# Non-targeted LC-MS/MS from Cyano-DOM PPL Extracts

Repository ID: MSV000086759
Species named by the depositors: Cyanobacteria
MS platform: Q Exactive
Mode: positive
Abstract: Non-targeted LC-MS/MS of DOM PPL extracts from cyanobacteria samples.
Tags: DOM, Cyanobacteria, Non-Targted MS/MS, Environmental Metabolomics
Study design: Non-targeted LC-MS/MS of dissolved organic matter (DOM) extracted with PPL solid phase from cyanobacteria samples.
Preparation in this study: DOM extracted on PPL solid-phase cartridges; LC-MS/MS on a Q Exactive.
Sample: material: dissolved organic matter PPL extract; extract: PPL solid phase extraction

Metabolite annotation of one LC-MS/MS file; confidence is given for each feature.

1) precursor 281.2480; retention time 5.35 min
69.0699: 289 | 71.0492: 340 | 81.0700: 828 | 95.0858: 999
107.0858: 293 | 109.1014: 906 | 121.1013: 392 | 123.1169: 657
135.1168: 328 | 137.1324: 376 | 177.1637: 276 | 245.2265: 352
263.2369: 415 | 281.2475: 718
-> Composition C18H33O2+; not identified further.
Assigned peaks: m/z 69.0699 C5H9+; m/z 71.0492 C4H7O+; m/z 81.0700 C6H9+; m/z 95.0858 C7H11+; m/z 107.0858 C8H11+; m/z 109.1014 C8H13+; m/z 121.1013 C9H13+; m/z 123.1169 C9H15+; m/z 135.1168 C10H15+; m/z 137.1324 C10H17+; m/z 177.1637 C13H21+; m/z 245.2265 C18H29+ (2 H2O lost); m/z 263.2369 C18H31O+ (H2O lost); m/z 281.2475 C18H33O2+ (precursor)

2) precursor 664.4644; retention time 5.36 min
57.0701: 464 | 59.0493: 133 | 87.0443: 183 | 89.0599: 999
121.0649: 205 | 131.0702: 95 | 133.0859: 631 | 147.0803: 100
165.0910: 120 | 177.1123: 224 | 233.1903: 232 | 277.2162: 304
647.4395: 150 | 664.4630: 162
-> Level 3: related to the [M+NH4]+ ion of Nonoxynol-9, CCCCCCCCCc1ccc(OCCOCCOCCOCCOCCOCCOCCOCCOCCO)cc1, with +CH2O (+30.0106 Da). 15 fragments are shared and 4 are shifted. Likely C34H62O11, observed as [M+NH4]+. Treat the relationship as a lead only.
Assigned peaks: m/z 57.0701 C4H9+; m/z 87.0443 C4H7O2+; m/z 89.0599 C4H9O2+; m/z 121.0649 C8H9O+; m/z 131.0702 C6H11O3+; m/z 133.0859 C6H13O3+; m/z 147.0803 C10H11O+; m/z 165.0910 C10H13O2+; m/z 177.1123 C8H17O4+; m/z 277.2162 C18H29O2+; m/z 664.4630 C34H66NO11+ (precursor)

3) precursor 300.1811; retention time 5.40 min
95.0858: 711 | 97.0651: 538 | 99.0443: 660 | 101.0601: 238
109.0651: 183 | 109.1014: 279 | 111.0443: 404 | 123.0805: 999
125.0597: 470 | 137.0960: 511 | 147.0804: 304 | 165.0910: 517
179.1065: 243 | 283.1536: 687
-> Composition C15H26NO5+; not identified further.
Assigned peaks: m/z 95.0858 C7H11+; m/z 97.0651 C6H9O+; m/z 99.0443 C5H7O2+; m/z 101.0601 C5H9O2+; m/z 109.0651 C7H9O+; m/z 109.1014 C8H13+; m/z 111.0443 C6H7O2+; m/z 123.0805 C8H11O+; m/z 125.0597 C7H9O2+; m/z 137.0960 C9H13O+; m/z 147.0804 C10H11O+; m/z 165.0910 C10H13O2+; m/z 179.1065 C11H15O2+; m/z 283.1536 C15H23O5+ (NH3 lost)

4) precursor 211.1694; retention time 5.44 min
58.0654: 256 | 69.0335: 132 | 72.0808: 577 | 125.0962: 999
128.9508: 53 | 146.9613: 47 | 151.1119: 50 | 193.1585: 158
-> Ion C13H23O2+, likely [M+H]+ of C13H22O2; structure open.
Assigned peaks: m/z 69.0335 C4H5O+; m/z 125.0962 C8H13O+ (C5H10O lost); m/z 151.1119 C10H15O+ (C3H8O lost); m/z 193.1585 C13H21O+ (H2O lost)

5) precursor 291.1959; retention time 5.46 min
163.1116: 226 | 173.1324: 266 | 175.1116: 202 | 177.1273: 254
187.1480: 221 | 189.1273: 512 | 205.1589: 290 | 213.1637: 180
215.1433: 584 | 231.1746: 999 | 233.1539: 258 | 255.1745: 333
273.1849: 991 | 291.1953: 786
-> Composition C18H27O3+; not identified further.
Assigned peaks: m/z 163.1116 C11H15O+; m/z 173.1324 C13H17+; m/z 175.1116 C12H15O+; m/z 177.1273 C12H17O+; m/z 187.1480 C14H19+; m/z 189.1273 C13H17O+; m/z 205.1589 C14H21O+ (C4H6O2 lost); m/z 213.1637 C16H21+ (C2H6O3 lost); m/z 215.1433 C15H19O+ (C3H8O2 lost); m/z 231.1746 C16H23O+ (C2H4O2 lost); m/z 233.1539 C15H21O2+ (C3H6O lost); m/z 255.1745 C18H23O+ (2 H2O lost); m/z 273.1849 C18H25O2+ (H2O lost); m/z 291.1953 C18H27O3+ (precursor)

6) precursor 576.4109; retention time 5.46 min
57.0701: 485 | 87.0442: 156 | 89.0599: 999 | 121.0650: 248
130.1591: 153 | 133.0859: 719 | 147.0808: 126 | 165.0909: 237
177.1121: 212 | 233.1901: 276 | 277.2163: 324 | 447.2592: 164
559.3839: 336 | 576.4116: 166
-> Composition C30H58NO9+; not identified further.
Assigned peaks: m/z 57.0701 C4H9+; m/z 87.0442 C4H7O2+; m/z 89.0599 C4H9O2+; m/z 121.0650 C8H9O+; m/z 133.0859 C6H13O3+; m/z 147.0808 C10H11O+; m/z 165.0909 C10H13O2+; m/z 177.1121 C8H17O4+; m/z 233.1901 C16H25O+; m/z 277.2163 C18H29O2+; m/z 447.2592 C22H39O9+; m/z 559.3839 C30H55O9+ (NH3 lost); m/z 576.4116 C30H58NO9+ (precursor)

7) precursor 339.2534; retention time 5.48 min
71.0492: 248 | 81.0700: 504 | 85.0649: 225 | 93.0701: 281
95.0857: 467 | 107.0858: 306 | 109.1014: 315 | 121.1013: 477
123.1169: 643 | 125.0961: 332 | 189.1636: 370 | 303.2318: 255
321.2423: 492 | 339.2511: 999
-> Not annotated.

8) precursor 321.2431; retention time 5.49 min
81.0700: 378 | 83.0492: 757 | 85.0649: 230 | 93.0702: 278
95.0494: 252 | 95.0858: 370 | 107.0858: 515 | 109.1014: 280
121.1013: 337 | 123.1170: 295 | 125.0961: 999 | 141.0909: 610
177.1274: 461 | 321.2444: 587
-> Composition C20H33O3+; not identified further.
Assigned peaks: m/z 81.0700 C6H9+; m/z 83.0492 C5H7O+; m/z 85.0649 C5H9O+; m/z 93.0702 C7H9+; m/z 95.0494 C6H7O+; m/z 95.0858 C7H11+; m/z 107.0858 C8H11+; m/z 109.1014 C8H13+; m/z 121.1013 C9H13+; m/z 123.1170 C9H15+; m/z 125.0961 C8H13O+; m/z 141.0909 C8H13O2+; m/z 177.1274 C12H17O+; m/z 321.2444 C20H33O3+ (precursor)
